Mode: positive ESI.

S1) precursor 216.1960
55.0548 / 2284 <C4H7+>
57.0705 / 1503 <C4H9+>
67.0547 / 1075 <C5H7+>
69.0702 / 3887 <C5H9+>
71.0860 / 1307 <C5H11+>
81.0701 / 3262 <C6H9+>
83.0857 / 5669 <C6H11+>
93.0701 / 1882 <C7H9+>
95.0856 / 2524 <C7H11+>
97.0649 / 2209 <C6H9O+>
97.1013 / 4167 <C7H13+>
100.0760 / 1225 <C5H10NO+>
107.0857 / 2498 <C8H11+>
109.1016 / 1277 <C8H13+>
111.0807 / 2202 <C7H11O+>
115.0392 / 1987
121.1014 / 3071 <C9H13+ loss of C3H13NO2>
123.1173 / 1024 <C9H15+ loss of C3H11NO2>
125.0966 / 1580
128.9512 / 2585
135.1174 / 1208 <C10H15+ loss of C2H11NO2>
139.1124 / 1069 <C9H15O+ loss of C3H11NO>
163.1482 / 10000 <C12H19+ loss of 2 H2O + NH3>
164.1520 / 1232
176.9722 / 6123
181.1590 / 5723 <C12H21O+ loss of H2O + NH3>
198.1857 / 2505 <C12H24NO+ loss of H2O>
216.1962 / 1035 <C12H26NO2+ (precursor)>
Ion formula C12H26NO2+; adduct and structure open. (p = 1.00). Retention time: 3.6 min.
Possible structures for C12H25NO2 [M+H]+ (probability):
  15% 12-hydroxydodecanamide, NC(=O)CCCCCCCCCCCO
  7% 3-hydroxydodecanamide, CCCCCCCCCC(O)CC(N)=O
  78% none of these

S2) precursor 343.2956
95.0857 / 206
109.0650 / 470 <C7H9O+>
123.0807 / 254
240.2323 / 10000 <C15H30NO+>
241.2357 / 1681
291.1952 / 1091
Ion formula C19H39N2O3+; adduct and structure open. Likely class: Carboxylic acids and derivatives. (p = 0.99). Retention time: 4.2 min.

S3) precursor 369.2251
57.0704 / 855 <C4H9+>
59.0496 / 7480 <C3H7O+>
60.0529 / 523
89.0598 / 281
90.9767 / 786
91.8885 / 328
101.0599 / 281
101.0963 / 814 <C6H13O+>
103.0755 / 1293 <C5H11O2+>
115.1121 / 684 <C7H15O+>
117.0908 / 349 <C6H13O2+>
120.8620 / 243
125.0965 / 328 <C8H13O+>
159.1381 / 1204 <C9H19O2+>
164.9207 / 367
173.1538 / 881 <C10H21O2+>
174.1571 / 243
184.8891 / 503
209.0785 / 392 <C9H14NaO4+>
310.1823 / 254
369.2249 / 10000 <C18H34NaO6+ (precursor)>
Likely formula C18H34O6 ([M+Na]+, ion C18H34NaO6+). This ion alone may not settle the call. (p = 0.91). Retention time: 4.4 min.

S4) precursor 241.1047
72.9375 / 436
90.9477 / 306
91.8891 / 780
93.9259 / 251
95.0855 / 501 <C7H11+>
101.0232 / 306 <C4H5O3+>
119.0857 / 768 <C9H11+>
121.1016 / 319 <C9H13+>
123.0806 / 405 <C8H11O+>
125.0607 / 260 <C7H9O2+>
131.9511 / 304
137.0966 / 1387 <C9H13O+>
145.9662 / 640
149.9612 / 345
158.8488 / 244
161.9615 / 363
164.0919 / 271
165.0910 / 411 <C10H13O2+ loss of H5NaO3>
183.1027 / 249 <C10H15O3+ loss of H3NaO2>
187.9410 / 260
193.9111 / 301
201.1129 / 368 <C10H17O4+ loss of HNaO>
224.1283 / 448
241.1048 / 10000 <C10H18NaO5+ (precursor)>
Likely formula C10H18O5 ([M+Na]+, ion C10H18NaO5+). This ion alone may not settle the call. (p = 0.93). Retention time: 2.8 min.

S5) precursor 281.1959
57.0340 / 406 <C3H5O+>
59.0496 / 10000 <C3H7O+>
60.0530 / 351
87.0441 / 301 <C4H7O2+>
89.0597 / 6450 <C4H9O2+>
90.9768 / 206
101.0599 / 216
103.0755 / 2959
120.0811 / 538
121.0844 / 441
144.0658 / 617
145.0691 / 366
147.1018 / 1968 <C7H15O3+>
161.1172 / 424
165.1121 / 200
241.0921 / 261
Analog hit: PPG (5) | CC(O)COC(C)COC(C)COC(C)COC(C)CO | [M+H]+ | delta -28.0313 | -C2H4. (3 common, 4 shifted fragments) That gives C13H28O6 ([M+H]+). The scaffold is a hypothesis. Retention time: 2.6 min.

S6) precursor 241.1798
69.0703 / 734
79.0545 / 872 <C6H7+>
81.0701 / 2461 <C6H9+>
83.0857 / 1078 <C6H11+>
91.0543 / 1001 <C7H7+>
93.0700 / 1302 <C7H9+>
95.0856 / 3152 <C7H11+>
97.0649 / 2480 <C6H9O+>
105.0700 / 1654 <C8H9+>
107.0856 / 1536 <C8H11+>
109.1014 / 1279 <C8H13+>
111.0806 / 1127 <C7H11O+>
119.0858 / 1032 <C9H11+>
121.1014 / 3350 <C9H13+>
123.0807 / 1005 <C8H11O+>
131.0859 / 2830 <C10H11+>
135.1171 / 975 <C10H15+>
145.1015 / 2306 <C11H13+ loss of C3H12O3>
147.1171 / 7188 <C11H15+ loss of C3H10O3>
148.1204 / 991
177.1642 / 797 <C13H21+ loss of CH2O2 + H2O>
187.1486 / 7134 <C14H19+ loss of 3 H2O>
188.1518 / 1166
205.1590 / 1938 <C14H21O+ loss of 2 H2O>
223.1694 / 10000 <C14H23O2+ loss of H2O>
224.1727 / 2102
226.0811 / 1586
241.1800 / 1722 <C14H25O3+ (precursor)>
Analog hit: FA 18:2;O | [M+H]+ | delta -56.0626 | -C4H8. 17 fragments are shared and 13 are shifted. That gives C14H24O3 ([M+H]+). Treat the relationship as a lead only. Retention time: 4.4 min.

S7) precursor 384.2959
55.0548 / 2006 <C4H7+>
57.0704 / 2644 <C4H9+>
59.0496 / 7964 <C3H7O+>
69.0703 / 727 <C5H9+>
73.0651 / 364
83.0857 / 993 <C6H11+>
87.0442 / 806 <C4H7O2+>
87.0806 / 1354 <C5H11O+>
89.0598 / 10000 <C4H9O2+>
101.0599 / 379
101.0962 / 3579 <C6H13O+>
103.0755 / 2435 <C5H11O2+>
115.1119 / 484 <C7H15O+>
117.0550 / 320
129.0912 / 277
131.1070 / 966 <C7H15O2+>
133.0864 / 2340 <C6H13O3+>
145.1227 / 2502 <C8H17O2+>
146.1260 / 383
147.1019 / 1154 <C7H15O3+>
159.1381 / 2102 <C9H19O2+>
177.1123 / 560 <C8H17O4+>
189.1489 / 493 <C10H21O3+>
191.1283 / 626 <C9H19O4+>
203.1647 / 1296 <C11H23O3+>
204.1678 / 353
253.1648 / 359
367.2695 / 1433 <C18H39O7+ loss of NH3>
Likely formula C18H38O7 ([M+NH4]+, ion C18H42NO7+). Likely class: Organooxygen compounds. (p = 0.91). Retention time: 3.8 min.
Possible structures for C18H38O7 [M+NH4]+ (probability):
  7% CCCCOCCCOCCOCCOCCOCCOCCOC (in silico)
  6% CCCCCOCCOCCOCCOCCOCCOCCOC
  87% none of these

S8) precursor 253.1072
90.9767 / 634
95.0857 / 232
123.0807 / 497 <C8H11O+>
147.0809 / 285
165.0550 / 246
169.0861 / 533 <C9H13O3+ loss of C4H4O2>
175.0760 / 403 <C11H11O2+ loss of C2H6O3>
177.0916 / 215
179.0704 / 630 <C10H11O3+ loss of C3H6O2>
184.8897 / 277
193.0865 / 10000 <C11H13O3+ loss of C2H4O2>
194.0900 / 1279
195.1022 / 321
207.1020 / 1552 <C12H15O3+ loss of CH2O2>
208.1057 / 223
213.9230 / 287
235.0963 / 856 <C13H15O4+ loss of H2O>
253.1072 / 1246 <C13H17O5+ (precursor)>
Likely formula C13H16O5 ([M+H]+, ion C13H17O5+). (p = 0.87). Retention time: 3.3 min.

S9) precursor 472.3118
59.0496 / 6851 <C3H7O+>
60.0530 / 620
64.9778 / 1061
73.0651 / 853 <C4H9O+>
87.0442 / 1556 <C4H7O2+>
89.0597 / 1758 <C4H9O2+>
91.8898 / 361
101.0599 / 541 <C5H9O2+>
103.0391 / 10000 <C4H7O3+>
103.0754 / 1353 <C5H11O2+>
104.0424 / 573
117.0549 / 7622 <C5H9O3+>
118.0581 / 476
134.1797 / 392
147.0441 / 1669 <C9H7O2+>
147.1021 / 654 <C7H15O3+>
148.0473 / 417
161.0809 / 1274 <C7H13O4+>
161.1171 / 432 <C8H17O3+>
165.0914 / 394
167.0852 / 522 <C13H11+>
194.0525 / 380
200.9523 / 764
222.7999 / 408
254.8784 / 499
280.7239 / 381
300.3111 / 374
356.0818 / 405
Likely formula C21H42O10 ([M+NH4]+, ion C21H46NO10+). Likely class: Carboxylic acids and derivatives. (p = 0.97). Retention time: 3.3 min.
Possible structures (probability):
  24% CCCCOCCOCCOCCOCCOCCOCCOCCOCC(=O)OC as [M+NH4]+
  13% COCCOCCOCCOCCOCCOCCOCCOCC(=O)OC(C)(C)C as [M+NH4]+
  6% COCCOCCOCCOCCOCCOCCOCCOCCOCCOCCN as [M+H]+
  57% none of these

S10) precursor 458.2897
50.9207 / 293
59.0496 / 218 <C3H7O+>
73.0651 / 282 <C4H9O+>
81.8965 / 138
89.0598 / 305
90.9767 / 240
103.0755 / 206 <C5H11O2+>
117.0911 / 336 <C6H13O2+>
133.0860 / 249
176.0707 / 266 <C10H10NO2+>
197.1479 / 181
242.1181 / 166 <C15H16NO2+>
247.1329 / 192 <C15H19O3+>
292.2056 / 284 <C21H26N+>
293.2120 / 183 <C18H29O3+>
311.2249 / 366 <C21H29NO+•>
350.2120 / 465
352.2282 / 1484 <C23H30NO2+>
353.2311 / 357
368.2222 / 476 <C23H30NO3+ loss of C4H10O2>
370.2379 / 3391 <C23H32NO3+ loss of C4H8O2>
371.2411 / 945
371.4191 / 210
422.2681 / 398
440.2793 / 502 <C27H38NO4+ loss of H2O>
441.2802 / 190
458.2903 / 10000 <C27H40NO5+ (precursor)>
The ion is best explained as C27H40NO5+. Retention time: 3.4 min.

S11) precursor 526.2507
73.0287 / 222
83.0857 / 670 <C6H11+>
85.0285 / 2676 <C4H5O2+>
97.0285 / 211
113.0235 / 321
131.0342 / 286
141.0186 / 10000 <C6H5O4+>
142.0219 / 720
159.0289 / 3367 <C6H7O5+>
160.0319 / 251
177.0397 / 533 <C6H9O6+>
317.0502 / 524
512.2027 / 230
Likely formula C22H36O13 ([M+NH4]+, ion C22H40NO13+). (p = 0.94). Retention time: 3.5 min.

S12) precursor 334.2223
56.9016 / 584
60.0814 / 897 <C3H10N+>
69.0702 / 619 <C5H9+>
85.0286 / 10000 <C4H5O2+>
86.0320 / 3005
95.0858 / 771 <C7H11+>
97.0651 / 1455 <C6H9O+>
101.0600 / 1521 <C5H9O2+>
113.0600 / 2500 <C6H9O2+>
115.0759 / 925 <C6H11O2+>
122.9862 / 714
123.0807 / 911 <C8H11O+>
127.0759 / 2002 <C7H11O2+>
131.8470 / 726
201.0554 / 2266
289.9350 / 709
CAR 9:0;O2, C16H31NO6, [M+H]+; acylcarnitine by its class-specific fragments. The places of the oxygens and of any double bond are not determined. Retention time: 3.4 min.

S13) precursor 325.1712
58.0656 / 621 <C3H8N+ dimethyliminium>
89.0597 / 171
101.0962 / 170
109.0450 / 7720 <C7H6F+ fluorobenzyl>
110.0483 / 562
116.0497 / 1086 <C8H6N+>
156.0809 / 228 <C11H10N+>
159.1380 / 205
166.0653 / 468 <C12H8N+>
221.0637 / 184
234.0714 / 822
242.0967 / 196
247.0792 / 399
262.1028 / 3584 <C18H13FN+ loss of C2H9NO>
263.1062 / 778
280.1134 / 439 <C18H15FNO+ loss of C2H7N>
307.1607 / 310 <C20H20FN2+ loss of H2O>
325.1712 / 10000 <C20H22FN2O+ (precursor)>
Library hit: Citalopram; C20H21FN2O; [M+H]+; CN(C)CCCC1(c2ccc(F)cc2)OCc2cc(C#N)ccc21. A positional isomer or stereoisomer could give the same spectrum. Retention time: 3.5 min.

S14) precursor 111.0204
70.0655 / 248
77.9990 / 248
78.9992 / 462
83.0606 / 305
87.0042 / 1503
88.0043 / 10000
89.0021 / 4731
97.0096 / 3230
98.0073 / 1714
No confident match or formula. Retention time: 4.0 min.

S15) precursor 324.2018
55.9349 / 569
57.0340 / 524 <C3H5O+>
59.0496 / 10000 <C3H7O+>
64.9778 / 581
73.0650 / 810 <C4H9O+>
74.0968 / 511
113.0599 / 9878 <C6H9O2+>
114.0632 / 557
117.0549 / 2075 <C5H9O3+>
117.0912 / 2458 <C6H13O2+>
128.9631 / 526
129.9715 / 516
131.0708 / 1160 <C6H11O3+>
133.9667 / 540
145.0864 / 606 <C7H13O3+>
145.9251 / 404
170.7983 / 433
175.1331 / 936 <C9H19O3+>
201.1128 / 914
242.0234 / 499
256.0608 / 483
261.0425 / 1074
273.7944 / 467
283.0504 / 997
309.2273 / 1361
Likely formula C14H26O7 ([M+NH4]+, ion C14H30NO7+). (p = 0.95). Retention time: 3.0 min.

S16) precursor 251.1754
57.0340 / 834 <C3H5O+>
59.0496 / 10000 <C3H7O+>
60.0530 / 339
86.0601 / 816 <C4H8NO+>
86.0965 / 327
95.0856 / 303
117.0912 / 1411 <C6H13O2+>
206.1179 / 2361 <C12H16NO2+ loss of C2H7N>
207.1214 / 334
211.1307 / 460
251.1743 / 301 <C14H23N2O2+ (precursor)>
Ion formula C14H23N2O2+; adduct and structure open. (p = 1.00). Retention time: 2.7 min.
Possible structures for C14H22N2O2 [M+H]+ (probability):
  11% Lidocaine-N-Oxide, CC[N+]([O-])(CC)CC(=O)Nc1c(C)cccc1C
  89% none of these

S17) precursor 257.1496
55.0548 / 811 <C4H7+>
69.0702 / 639 <C5H9+>
83.0606 / 1155 <C4H7N2+>
83.0857 / 1531 <C6H11+ (piece *C=CCCCC)>
84.0445 / 3254 <C4H6NO+>
101.0711 / 880 <C4H9N2O+>
111.0806 / 1692 <C7H11O+ (piece *C(=O)C=CCCCC)>
114.0916 / 629
128.1073 / 1320 <C7H14NO+ (piece *NC(=O)C=CCCCC)>
129.0661 / 2817 <C5H9N2O2+>
130.0503 / 10000 <C5H8NO3+ (piece *C(CCC(N)=O)C(=O)O)>
131.0535 / 656
143.0818 / 972
144.0659 / 5576
145.0691 / 371
147.0767 / 3462 <C5H11N2O3+ (piece *NC(CCC(N)=O)C(=O)O)>
161.0922 / 212
194.1184 / 204 <C11H16NO2+ loss of CH5NO2>
212.1284 / 284 <C11H18NO3+ loss of CH3NO>
240.1231 / 1357 <C12H18NO4+ loss of NH3>
257.1497 / 2003 <C12H21N2O4+ (precursor)>
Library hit: CCCCC=CC(=O)NC(CCC(N)=O)C(=O)O; C12H20N2O4; [M+H]+. No standard was run, so an isomer is possible. Retention time: 2.6 min.

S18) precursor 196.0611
51.9406 / 301
70.0654 / 253
83.9300 / 406
85.9455 / 281
89.0596 / 243
113.9406 / 388
113.9640 / 225
119.9511 / 206
121.0286 / 10000 <C7H5O2+ loss of C2H5NO2>
122.0318 / 786
123.0805 / 301
125.9643 / 677
126.9556 / 1263
126.9722 / 616
131.9512 / 1089
137.0964 / 544
138.0665 / 217
149.9616 / 921
154.9669 / 294
156.9660 / 488
169.1338 / 293
172.9776 / 724
179.1070 / 225
Ion formula C9H10NO4+; adduct and structure open. (p = 0.98). Retention time: 2.6 min.

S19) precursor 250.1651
59.0497 / 1855 <C3H7O+>
83.0858 / 2343 <C6H11+>
85.0283 / 779 <C4H5O2+>
85.0765 / 795
90.9768 / 926
91.8873 / 939
91.8898 / 1198
101.0602 / 1635 <C5H9O2+>
111.0444 / 2489 <C6H7O2+>
111.0808 / 1591 <C7H11O+>
129.0551 / 2223 <C6H9O3+>
147.0654 / 1431 <C6H11O4+>
151.0393 / 1929
157.0862 / 1537 <C8H13O3+ loss of C3H11NO2>
175.0969 / 1550 <C8H15O4+ loss of C3H9NO>
185.9288 / 1071
191.0713 / 861
208.9442 / 2512
211.8743 / 857
215.0710 / 1217
215.1280 / 10000 <C11H19O4+ loss of H2O + NH3>
216.1322 / 1619
226.9546 / 1351
233.0808 / 1444
Ion formula C11H24NO5+; adduct and structure open. This ion alone may not settle the call. (p = 0.98). Retention time: 3.1 min.

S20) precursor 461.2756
59.0497 / 1792 <C3H7O+>
67.0546 / 911 <C5H7+>
69.0702 / 2416 <C5H9+>
79.0544 / 1049 <C6H7+>
81.0701 / 1873 <C6H9+>
89.0598 / 1267 <C4H9O2+>
91.8898 / 776
95.0856 / 2179 <C7H11+>
97.1013 / 2102 <C7H13+>
105.0700 / 1335 <C8H9+>
123.0807 / 8174 <C8H11O+>
125.0965 / 2856 <C8H13O+>
133.0860 / 1171 <C6H13O3+>
141.0912 / 3181 <C8H13O2+>
151.0757 / 2646 <C9H11O2+>
153.0913 / 1926 <C9H13O2+>
169.0861 / 2177 <C9H13O3+>
171.1017 / 2639 <C9H15O3+>
187.0968 / 6128 <C9H15O4+>
189.1126 / 3665 <C9H17O4+>
221.1536 / 1085 <C14H21O2+>
239.1642 / 3315 <C14H23O3+>
240.1668 / 874
255.1592 / 10000 <C14H23O4+>
256.1624 / 1543
257.1750 / 8667 <C14H25O4+>
258.1783 / 2264
425.2538 / 3538 <C23H37O7+ loss of 2 H2O>
Likely formula C23H40O9 ([M+H]+, ion C23H41O9+). (p = 0.93). Retention time: 4.3 min.

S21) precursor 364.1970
52.0310 / 480
61.9553 / 490
86.0603 / 1426 <C4H8NO+>
170.1541 / 10000 <C10H20NO+>
171.1578 / 1667
188.1649 / 4946 <C10H22NO2+>
216.8978 / 668
218.8821 / 749
231.0604 / 951
320.8189 / 592
Likely formula C16H29NO8 ([M+H]+, ion C16H30NO8+). (p = 0.91). Retention time: 2.5 min.

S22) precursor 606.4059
59.0497 / 1053 <C3H7O+>
75.9854 / 374
87.0442 / 1559 <C4H7O2+>
87.9326 / 406
89.0598 / 10000 <C4H9O2+>
91.8895 / 618
103.0755 / 549 <C5H11O2+>
131.0704 / 474 <C6H11O3+>
133.0864 / 5547 <C6H13O3+>
147.1018 / 616 <C7H15O3+>
160.0912 / 445
177.1124 / 676 <C8H17O4+>
196.2444 / 498
229.0846 / 487
289.7183 / 536
302.7686 / 511
332.7143 / 509
386.0057 / 513
498.9075 / 524
573.6607 / 530
Likely formula C27H56O13 ([M+NH4]+, ion C27H60NO13+). (p = 0.96). Retention time: 3.1 min.

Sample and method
Organism: Homo sapiens
Acquired on: Q Exactive
Study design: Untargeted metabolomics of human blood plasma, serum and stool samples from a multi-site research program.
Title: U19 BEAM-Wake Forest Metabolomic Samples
